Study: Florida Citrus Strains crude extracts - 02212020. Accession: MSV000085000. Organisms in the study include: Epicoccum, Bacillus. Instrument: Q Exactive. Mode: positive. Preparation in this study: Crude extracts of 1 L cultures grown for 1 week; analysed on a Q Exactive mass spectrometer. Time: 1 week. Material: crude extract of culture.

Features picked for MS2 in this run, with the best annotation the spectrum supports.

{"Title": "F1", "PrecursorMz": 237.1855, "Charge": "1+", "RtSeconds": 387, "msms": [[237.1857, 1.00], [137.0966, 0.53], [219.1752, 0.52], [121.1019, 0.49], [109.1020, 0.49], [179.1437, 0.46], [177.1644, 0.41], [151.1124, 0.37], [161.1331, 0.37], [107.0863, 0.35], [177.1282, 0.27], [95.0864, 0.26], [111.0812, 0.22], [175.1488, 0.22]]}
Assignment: Composition C15H25O2+; not identified further. Estimated probability 1.00.
Peak assignments: 95.0864 C7H11+; 107.0863 C8H11+; 109.1020 C8H13+; 111.0812 C7H11O+; 121.1019 C9H13+; 137.0966 C9H13O+; 151.1124 C10H15O+ (C5H10O lost); 161.1331 C12H17+ (C3H8O2 lost); 175.1488 C13H19+ (C2H6O2 lost); 177.1282 C12H17O+ (C3H8O lost); 177.1644 C13H21+ (C2H4O2 lost); 179.1437 C12H19O+ (C3H6O lost); 219.1752 C15H23O+ (H2O lost); 237.1857 C15H25O2+ precursor

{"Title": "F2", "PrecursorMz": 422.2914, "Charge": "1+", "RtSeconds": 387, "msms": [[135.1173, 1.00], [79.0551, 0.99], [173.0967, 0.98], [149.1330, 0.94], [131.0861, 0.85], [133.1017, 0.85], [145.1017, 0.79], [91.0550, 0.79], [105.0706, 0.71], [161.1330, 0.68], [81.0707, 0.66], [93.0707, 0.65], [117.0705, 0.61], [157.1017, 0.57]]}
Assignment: Composition C24H40NO5+; not identified further. Estimated probability 1.00.
Peak assignments: 79.0551 C6H7+; 81.0707 C6H9+; 91.0550 C7H7+; 93.0707 C7H9+; 105.0706 C8H9+; 117.0705 C9H9+; 131.0861 C10H11+; 133.1017 C10H13+; 135.1173 C10H15+; 145.1017 C11H13+; 149.1330 C11H17+; 157.1017 C12H13+; 161.1330 C12H17+; 173.0967 C12H13O+

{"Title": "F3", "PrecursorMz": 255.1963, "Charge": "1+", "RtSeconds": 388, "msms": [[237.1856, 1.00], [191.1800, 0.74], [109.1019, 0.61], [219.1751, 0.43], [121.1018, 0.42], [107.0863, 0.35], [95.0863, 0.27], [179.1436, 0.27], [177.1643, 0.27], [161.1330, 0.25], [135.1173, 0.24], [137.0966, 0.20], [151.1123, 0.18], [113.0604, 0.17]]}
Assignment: Composition C15H27O3+; not identified further. Estimated probability 1.00.
Peak assignments: 95.0863 C7H11+; 107.0863 C8H11+; 109.1019 C8H13+; 113.0604 C6H9O2+; 121.1018 C9H13+; 135.1173 C10H15+; 137.0966 C9H13O+; 151.1123 C10H15O+; 161.1330 C12H17+ (C3H10O3 lost); 177.1643 C13H21+ (C2H6O3 lost); 179.1436 C12H19O+ (C3H8O2 lost); 191.1800 C14H23+ (CH2O2 + H2O lost); 219.1751 C15H23O+ (2 H2O lost); 237.1856 C15H25O2+ (H2O lost)

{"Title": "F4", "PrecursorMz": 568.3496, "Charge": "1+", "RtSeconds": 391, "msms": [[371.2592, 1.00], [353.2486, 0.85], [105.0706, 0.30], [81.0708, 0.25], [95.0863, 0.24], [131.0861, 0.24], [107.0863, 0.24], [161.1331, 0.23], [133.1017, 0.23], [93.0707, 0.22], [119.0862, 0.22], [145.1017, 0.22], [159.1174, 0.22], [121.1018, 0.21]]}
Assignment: C30H50NO9+; most likely C30H46O9 as [M+NH4]+. No structure assigned. Estimated probability 0.77.
Peak assignments: 81.0708 C6H9+; 93.0707 C7H9+; 95.0863 C7H11+; 105.0706 C8H9+; 107.0863 C8H11+; 119.0862 C9H11+; 121.1018 C9H13+; 131.0861 C10H11+; 133.1017 C10H13+; 145.1017 C11H13+; 159.1174 C12H15+; 161.1331 C12H17+; 371.2592 C24H35O3+

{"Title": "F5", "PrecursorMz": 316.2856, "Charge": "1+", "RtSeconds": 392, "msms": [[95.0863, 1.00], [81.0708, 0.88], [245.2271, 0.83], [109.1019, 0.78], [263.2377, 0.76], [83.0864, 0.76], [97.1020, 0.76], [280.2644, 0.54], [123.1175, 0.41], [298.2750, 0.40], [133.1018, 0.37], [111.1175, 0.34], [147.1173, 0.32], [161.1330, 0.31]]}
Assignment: Composition C18H38NO3+; not identified further. Estimated probability 1.00.
Peak assignments: 81.0708 C6H9+; 83.0864 C6H11+; 95.0863 C7H11+; 97.1020 C7H13+; 109.1019 C8H13+; 111.1175 C8H15+; 123.1175 C9H15+; 133.1018 C10H13+; 147.1173 C11H15+; 161.1330 C12H17+; 245.2271 C18H29+ (H9NO3 lost); 263.2377 C18H31O+ (2 H2O + NH3 lost); 280.2644 C18H34NO+ (2 H2O lost); 298.2750 C18H36NO2+ (H2O lost)

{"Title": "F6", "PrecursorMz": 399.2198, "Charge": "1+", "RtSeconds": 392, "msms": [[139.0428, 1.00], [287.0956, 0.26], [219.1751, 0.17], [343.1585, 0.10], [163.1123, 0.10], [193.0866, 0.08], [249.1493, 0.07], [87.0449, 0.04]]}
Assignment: Unassigned.

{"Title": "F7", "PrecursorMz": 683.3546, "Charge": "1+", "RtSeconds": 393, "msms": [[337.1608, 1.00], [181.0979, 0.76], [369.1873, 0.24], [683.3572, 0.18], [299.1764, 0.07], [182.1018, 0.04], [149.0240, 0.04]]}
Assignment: Unassigned.

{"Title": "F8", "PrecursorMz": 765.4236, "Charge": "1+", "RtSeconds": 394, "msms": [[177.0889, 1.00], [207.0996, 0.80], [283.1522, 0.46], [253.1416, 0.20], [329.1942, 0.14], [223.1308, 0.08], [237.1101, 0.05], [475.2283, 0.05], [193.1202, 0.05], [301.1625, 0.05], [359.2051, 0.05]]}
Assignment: No confident match or formula.

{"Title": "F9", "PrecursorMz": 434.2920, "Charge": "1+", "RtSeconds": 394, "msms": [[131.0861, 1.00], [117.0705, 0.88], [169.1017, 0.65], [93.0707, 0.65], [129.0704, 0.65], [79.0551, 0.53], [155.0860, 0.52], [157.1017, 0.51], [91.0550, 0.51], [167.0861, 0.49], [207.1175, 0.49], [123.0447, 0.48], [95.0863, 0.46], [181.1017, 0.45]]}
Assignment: C25H40NO5+; most likely C25H36O5 as [M+NH4]+. No structure assigned. Estimated probability 0.84.
Possible structures for C25H36O5 [M+NH4]+ (probability): 7% Macrolactin M, CCC1CCCC=CC=CC(O)CC(O)CC=CC=CC(O)CC=CC=CC(=O)O1; 7% Remiprostol, COC(=O)CCC=CCCC1C(=O)CC(O)C1C=CCC(C)(O)C=CC1=CCCC1; 86% not listed
Peak assignments: 79.0551 C6H7+; 91.0550 C7H7+; 93.0707 C7H9+; 95.0863 C7H11+; 117.0705 C9H9+; 123.0447 C7H7O2+; 129.0704 C10H9+; 131.0861 C10H11+; 155.0860 C12H11+; 157.1017 C12H13+; 167.0861 C13H11+; 169.1017 C13H13+; 181.1017 C14H13+; 207.1175 C16H15+

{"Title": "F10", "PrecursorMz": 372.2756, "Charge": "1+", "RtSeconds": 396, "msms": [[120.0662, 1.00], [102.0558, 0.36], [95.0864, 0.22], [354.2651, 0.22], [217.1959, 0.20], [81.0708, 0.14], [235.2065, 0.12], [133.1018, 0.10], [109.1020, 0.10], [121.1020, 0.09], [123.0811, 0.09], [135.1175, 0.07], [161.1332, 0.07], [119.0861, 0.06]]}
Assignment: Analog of FA 14:1 amide of threonine; mass difference +44.0262, +C2H4O. Formula C20H37NO5, [M+H]+. The scaffold is a hypothesis.
Peak assignments: 81.0708 C6H9+; 95.0864 C7H11+; 102.0558 C4H8NO2+; 109.1020 C8H13+; 119.0861 C9H11+; 120.0662 C4H10NO3+; 121.1020 C9H13+; 123.0811 C8H11O+; 135.1175 C10H15+; 235.2065 C16H27O+; 354.2651 C20H36NO4+ (H2O lost)

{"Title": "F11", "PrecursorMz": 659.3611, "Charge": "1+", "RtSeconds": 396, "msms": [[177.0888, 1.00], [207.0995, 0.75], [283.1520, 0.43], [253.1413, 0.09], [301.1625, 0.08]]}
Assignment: No annotation.

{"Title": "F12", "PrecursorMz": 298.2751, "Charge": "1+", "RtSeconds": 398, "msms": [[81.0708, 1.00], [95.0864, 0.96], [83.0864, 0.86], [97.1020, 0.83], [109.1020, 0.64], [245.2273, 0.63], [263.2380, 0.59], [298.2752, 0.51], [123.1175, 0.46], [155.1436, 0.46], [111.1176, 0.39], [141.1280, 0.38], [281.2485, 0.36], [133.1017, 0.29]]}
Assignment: Composition C18H36NO2+; not identified further. Likely class: Fatty Acyls. Estimated probability 1.00.
Peak assignments: 81.0708 C6H9+; 83.0864 C6H11+; 95.0864 C7H11+; 97.1020 C7H13+; 109.1020 C8H13+; 111.1176 C8H15+; 123.1175 C9H15+; 133.1017 C10H13+; 141.1280 C9H17O+; 155.1436 C10H19O+; 245.2273 C18H29+ (2 H2O + NH3 lost); 263.2380 C18H31O+ (H2O + NH3 lost); 281.2485 C18H33O2+ (NH3 lost); 298.2752 C18H36NO2+ precursor

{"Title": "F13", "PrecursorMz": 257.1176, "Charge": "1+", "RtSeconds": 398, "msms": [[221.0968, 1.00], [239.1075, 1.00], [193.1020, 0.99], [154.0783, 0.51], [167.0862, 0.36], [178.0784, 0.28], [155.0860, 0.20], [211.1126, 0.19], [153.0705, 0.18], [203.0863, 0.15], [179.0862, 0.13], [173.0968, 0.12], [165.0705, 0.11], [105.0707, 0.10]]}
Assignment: Composition C16H17O3+; not identified further. Estimated probability 0.99.
Peak assignments: 105.0707 C8H9+; 153.0705 C12H9+; 154.0783 C12H10+•; 155.0860 C12H11+; 165.0705 C13H9+ (C3H8O3 lost); 167.0862 C13H11+ (C3H6O3 lost); 173.0968 C12H13O+ (C4H4O2 lost); 178.0784 C14H10+•; 179.0862 C14H11+ (C2H6O3 lost); 193.1020 C15H13+ (CH2O2 + H2O lost); 203.0863 C16H11+ (3 H2O lost); 211.1126 C15H15O+ (CH2O2 lost); 221.0968 C16H13O+ (2 H2O lost); 239.1075 C16H15O2+ (H2O lost)

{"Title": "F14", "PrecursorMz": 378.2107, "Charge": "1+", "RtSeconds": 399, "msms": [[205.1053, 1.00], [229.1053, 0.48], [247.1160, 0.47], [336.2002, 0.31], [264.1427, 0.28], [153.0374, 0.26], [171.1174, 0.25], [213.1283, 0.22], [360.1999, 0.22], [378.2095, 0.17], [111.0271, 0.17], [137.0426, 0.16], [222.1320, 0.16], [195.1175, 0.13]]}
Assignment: C21H32NO3S+; most likely C21H31NO3S as [M+H]+. No structure assigned. Estimated probability 0.80.
Peak assignments: 111.0271 C6H7S+; 137.0426 C8H9S+; 153.0374 C8H9OS+; 171.1174 C13H15+; 195.1175 C15H15+; 205.1053 C13H17S+; 213.1283 C15H17O+; 222.1320 C13H20NS+; 229.1053 C15H17S+; 247.1160 C15H19OS+; 264.1427 C15H22NOS+; 336.2002 C19H30NO2S+ (C2H2O lost); 360.1999 C21H30NO2S+ (H2O lost); 378.2095 C21H32NO3S+ precursor

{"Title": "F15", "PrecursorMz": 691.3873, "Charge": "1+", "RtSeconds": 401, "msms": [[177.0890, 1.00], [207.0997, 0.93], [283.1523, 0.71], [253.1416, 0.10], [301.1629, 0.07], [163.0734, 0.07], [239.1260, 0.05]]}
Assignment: No annotation.

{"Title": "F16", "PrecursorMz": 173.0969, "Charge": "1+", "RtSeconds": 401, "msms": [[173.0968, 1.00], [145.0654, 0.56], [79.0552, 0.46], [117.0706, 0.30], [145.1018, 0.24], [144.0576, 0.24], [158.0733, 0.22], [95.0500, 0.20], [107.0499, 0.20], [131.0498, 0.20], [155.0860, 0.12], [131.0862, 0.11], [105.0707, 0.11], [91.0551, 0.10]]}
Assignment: Composition C12H13O+; not identified further. Estimated probability 1.00.
Peak assignments: 79.0552 C6H7+ (C6H6O lost); 91.0551 C7H7+ (C5H6O lost); 95.0500 C6H7O+ (C6H6 lost); 105.0707 C8H9+ (C4H4O lost); 107.0499 C7H7O+ (C5H6 lost); 117.0706 C9H9+ (C3H4O lost); 131.0498 C9H7O+ (C3H6 lost); 131.0862 C10H11+ (C2H2O lost); 144.0576 C10H8O+•; 145.0654 C10H9O+ (C2H4 lost); 145.1018 C11H13+ (CO lost); 155.0860 C12H11+ (H2O lost); 158.0733 C11H10O+•; 173.0968 C12H13O+ precursor

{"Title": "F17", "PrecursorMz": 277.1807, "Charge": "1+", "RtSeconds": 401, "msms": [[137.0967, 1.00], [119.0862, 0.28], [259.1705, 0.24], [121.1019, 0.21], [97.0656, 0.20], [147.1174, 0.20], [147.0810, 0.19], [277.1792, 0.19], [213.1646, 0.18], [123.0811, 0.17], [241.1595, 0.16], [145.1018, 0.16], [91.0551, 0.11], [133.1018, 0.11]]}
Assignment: Composition C17H25O3+; not identified further. Estimated probability 0.99.
Peak assignments: 91.0551 C7H7+; 97.0656 C6H9O+; 119.0862 C9H11+; 121.1019 C9H13+; 123.0811 C8H11O+; 133.1018 C10H13+; 137.0967 C9H13O+; 145.1018 C11H13+; 147.0810 C10H11O+; 147.1174 C11H15+; 213.1646 C16H21+ (CH2O2 + H2O lost); 241.1595 C17H21O+ (2 H2O lost); 259.1705 C17H23O2+ (H2O lost); 277.1792 C17H25O3+ precursor

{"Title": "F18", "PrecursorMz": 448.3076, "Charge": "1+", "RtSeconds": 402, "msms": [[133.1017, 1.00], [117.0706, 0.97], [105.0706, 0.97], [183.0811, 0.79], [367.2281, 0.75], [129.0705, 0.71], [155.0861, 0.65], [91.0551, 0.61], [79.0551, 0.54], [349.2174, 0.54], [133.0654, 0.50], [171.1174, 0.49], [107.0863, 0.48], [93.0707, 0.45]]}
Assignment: C26H42NO5+; most likely C26H38O5 as [M+NH4]+. No structure assigned. Estimated probability 0.98.
Peak assignments: 79.0551 C6H7+; 91.0551 C7H7+; 93.0707 C7H9+; 105.0706 C8H9+; 107.0863 C8H11+; 117.0706 C9H9+; 129.0705 C10H9+; 133.0654 C9H9O+; 133.1017 C10H13+; 155.0861 C12H11+; 171.1174 C13H15+; 183.0811 C13H11O+; 349.2174 C24H29O2+ (C2H13NO3 lost); 367.2281 C24H31O3+ (C2H11NO2 lost)

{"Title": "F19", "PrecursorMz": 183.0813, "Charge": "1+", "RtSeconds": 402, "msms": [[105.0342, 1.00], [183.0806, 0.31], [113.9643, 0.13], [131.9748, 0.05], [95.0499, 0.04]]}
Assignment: Composition C13H11O+; not identified further. Estimated probability 0.98.
Peak assignments: 95.0499 C6H7O+ (C7H4 lost); 105.0342 C7H5O+ (C6H6 lost); 183.0806 C13H11O+ precursor

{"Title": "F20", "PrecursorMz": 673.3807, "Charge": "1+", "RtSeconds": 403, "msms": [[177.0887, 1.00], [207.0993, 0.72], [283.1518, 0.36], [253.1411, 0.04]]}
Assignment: No annotation.

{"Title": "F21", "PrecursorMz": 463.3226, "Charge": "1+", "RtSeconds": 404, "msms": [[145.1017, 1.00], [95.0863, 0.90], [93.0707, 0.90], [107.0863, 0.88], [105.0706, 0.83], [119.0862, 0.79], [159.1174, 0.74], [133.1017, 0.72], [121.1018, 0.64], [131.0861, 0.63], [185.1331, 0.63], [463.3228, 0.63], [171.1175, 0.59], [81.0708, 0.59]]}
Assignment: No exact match. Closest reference: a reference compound, CC(C)=CC1CC(C2CCC3(C)C4=CCC5C(C)(C)C(O)CCC5(C)C4CC(C=O)=C23)C(O)O1 ([M+H-2H2O]+ 433.3101), shifted by +30.0106 (+CH2O). Ion formula C31H43O3+. The scaffold is a hypothesis.
Peak assignments: 81.0708 C6H9+; 93.0707 C7H9+; 95.0863 C7H11+; 105.0706 C8H9+; 107.0863 C8H11+; 119.0862 C9H11+; 121.1018 C9H13+; 131.0861 C10H11+; 133.1017 C10H13+; 145.1017 C11H13+; 159.1174 C12H15+; 171.1175 C13H15+; 185.1331 C14H17+; 463.3228 C31H43O3+ precursor

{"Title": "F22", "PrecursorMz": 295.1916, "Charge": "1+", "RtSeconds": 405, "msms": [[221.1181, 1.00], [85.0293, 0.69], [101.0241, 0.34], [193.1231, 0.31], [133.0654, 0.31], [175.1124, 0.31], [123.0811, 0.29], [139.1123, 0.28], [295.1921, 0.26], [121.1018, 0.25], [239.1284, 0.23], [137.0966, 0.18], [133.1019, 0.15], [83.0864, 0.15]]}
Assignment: Formula C17H26O4, ion [M+H]+. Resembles 6-Gingerol (CCCCCC(O)CC(=O)CCc1ccc(O)c(OC)c1) but not peak for peak; possibly an isomer. The spectrum does not separate it from COc1ccc(CC(=O)OCCCCCCCCO)cc1.
Peak assignments: 85.0293 C4H5O2+; 101.0241 C4H5O3+; 121.1018 C9H13+; 139.1123 C9H15O+; 175.1124 C12H15O+; 193.1231 C12H17O2+; 221.1181 C13H17O3+ (C4H10O lost); 239.1284 C13H19O4+ (C4H8 lost); 295.1921 C17H27O4+ precursor

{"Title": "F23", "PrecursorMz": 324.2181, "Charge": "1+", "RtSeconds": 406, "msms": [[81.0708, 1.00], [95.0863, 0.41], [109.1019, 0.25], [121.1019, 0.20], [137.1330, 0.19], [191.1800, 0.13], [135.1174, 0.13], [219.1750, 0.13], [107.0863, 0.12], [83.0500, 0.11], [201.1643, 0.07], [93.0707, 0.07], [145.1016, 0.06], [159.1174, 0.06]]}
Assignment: Composition C18H30NO4+; not identified further. Estimated probability 1.00.
Peak assignments: 81.0708 C6H9+; 83.0500 C5H7O+; 93.0707 C7H9+; 95.0863 C7H11+; 107.0863 C8H11+; 109.1019 C8H13+; 121.1019 C9H13+; 135.1174 C10H15+; 137.1330 C10H17+; 145.1016 C11H13+; 159.1174 C12H15+; 191.1800 C14H23+; 201.1643 C15H21+; 219.1750 C15H23O+

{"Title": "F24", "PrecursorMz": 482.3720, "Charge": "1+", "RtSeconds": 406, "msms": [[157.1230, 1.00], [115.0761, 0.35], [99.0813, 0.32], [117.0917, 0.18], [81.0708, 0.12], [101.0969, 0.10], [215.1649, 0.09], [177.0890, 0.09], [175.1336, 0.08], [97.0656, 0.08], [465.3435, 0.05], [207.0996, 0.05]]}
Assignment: C24H52NO8+; most likely C24H48O8 as [M+NH4]+. No structure assigned. Estimated probability 0.99.
Possible structures for C24H48O8 [M+NH4]+ (probability): 16% C=CCOCC(C)OCC(C)OCC(C)OCC(C)OCC(C)OCC(C)OCC(C)O (in silico); 5% 1,5,9,13,17,21,25,29-octaoxacyclodotriacontane, C1COCCCOCCCOCCCOCCCOCCCOCCCOCCCOC1; 5% CCC(C)(C)C(=O)OCCCOCCCOCCCOCCCOCCCOCCCO; 74% not listed
Peak assignments: 81.0708 C6H9+; 97.0656 C6H9O+; 99.0813 C6H11O+; 101.0969 C6H13O+; 115.0761 C6H11O2+; 117.0917 C6H13O2+; 157.1230 C9H17O2+; 175.1336 C9H19O3+; 215.1649 C12H23O3+; 465.3435 C24H49O8+ (NH3 lost)

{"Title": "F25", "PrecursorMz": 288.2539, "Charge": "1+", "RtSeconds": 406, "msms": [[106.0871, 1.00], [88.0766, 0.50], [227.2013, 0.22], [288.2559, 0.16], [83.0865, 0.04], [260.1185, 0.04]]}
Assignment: Formula C16H33NO3, ion [M+H]+. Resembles Lauryl diethanolamide (CCCCCCCCCCCC(=O)N(CCO)CCO) but not peak for peak; possibly an isomer. Chain isomers are possible.
Peak assignments: 83.0865 C6H11+; 88.0766 C4H10NO+; 106.0871 C4H12NO2+; 227.2013 C14H27O2+ (C2H7NO lost); 288.2559 C16H34NO3+ precursor

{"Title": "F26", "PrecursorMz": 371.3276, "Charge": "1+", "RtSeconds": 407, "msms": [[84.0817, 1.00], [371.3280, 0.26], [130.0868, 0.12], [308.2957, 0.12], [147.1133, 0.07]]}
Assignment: Composition C21H43N2O3+; not identified further. Estimated probability 1.00.
Peak assignments: 84.0817 C5H10N+; 130.0868 C6H12NO2+; 147.1133 C6H15N2O2+; 308.2957 C20H38NO+ (CH5NO2 lost); 371.3280 C21H43N2O3+ precursor

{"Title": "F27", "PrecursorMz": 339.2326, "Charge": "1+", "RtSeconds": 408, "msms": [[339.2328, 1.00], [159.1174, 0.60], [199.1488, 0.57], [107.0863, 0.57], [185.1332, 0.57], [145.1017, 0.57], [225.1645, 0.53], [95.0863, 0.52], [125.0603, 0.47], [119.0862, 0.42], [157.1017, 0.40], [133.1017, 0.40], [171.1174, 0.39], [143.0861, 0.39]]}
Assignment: Composition C23H31O2+; not identified further. Estimated probability 0.98.
Peak assignments: 95.0863 C7H11+; 107.0863 C8H11+; 119.0862 C9H11+; 125.0603 C7H9O2+; 133.1017 C10H13+; 143.0861 C11H11+; 145.1017 C11H13+; 157.1017 C12H13+; 159.1174 C12H15+; 171.1174 C13H15+; 185.1332 C14H17+; 199.1488 C15H19+; 225.1645 C17H21+; 339.2328 C23H31O2+ precursor

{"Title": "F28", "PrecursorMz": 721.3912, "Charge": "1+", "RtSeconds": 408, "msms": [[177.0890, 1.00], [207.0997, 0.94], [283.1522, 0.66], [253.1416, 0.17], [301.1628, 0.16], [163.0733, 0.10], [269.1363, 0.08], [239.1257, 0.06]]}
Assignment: No annotation.

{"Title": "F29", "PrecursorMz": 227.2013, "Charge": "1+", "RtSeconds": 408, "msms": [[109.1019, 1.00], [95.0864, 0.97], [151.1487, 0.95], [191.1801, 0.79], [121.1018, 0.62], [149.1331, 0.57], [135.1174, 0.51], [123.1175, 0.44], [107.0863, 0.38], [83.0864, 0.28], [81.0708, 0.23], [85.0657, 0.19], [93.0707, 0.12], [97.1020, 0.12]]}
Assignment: Composition C14H27O2+; not identified further. Estimated probability 1.00. Co-elutes with F25, which gives this ion as a fragment: possibly formed in the source.
Peak assignments: 81.0708 C6H9+; 83.0864 C6H11+; 85.0657 C5H9O+; 93.0707 C7H9+; 95.0864 C7H11+; 97.1020 C7H13+; 107.0863 C8H11+; 109.1019 C8H13+; 121.1018 C9H13+; 123.1175 C9H15+; 149.1331 C11H17+ (C3H10O2 lost); 151.1487 C11H19+ (C3H8O2 lost); 191.1801 C14H23+ (2 H2O lost)

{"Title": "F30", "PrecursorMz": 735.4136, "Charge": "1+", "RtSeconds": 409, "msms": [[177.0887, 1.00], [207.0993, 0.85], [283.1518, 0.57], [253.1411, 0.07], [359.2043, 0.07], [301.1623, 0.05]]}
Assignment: No annotation.
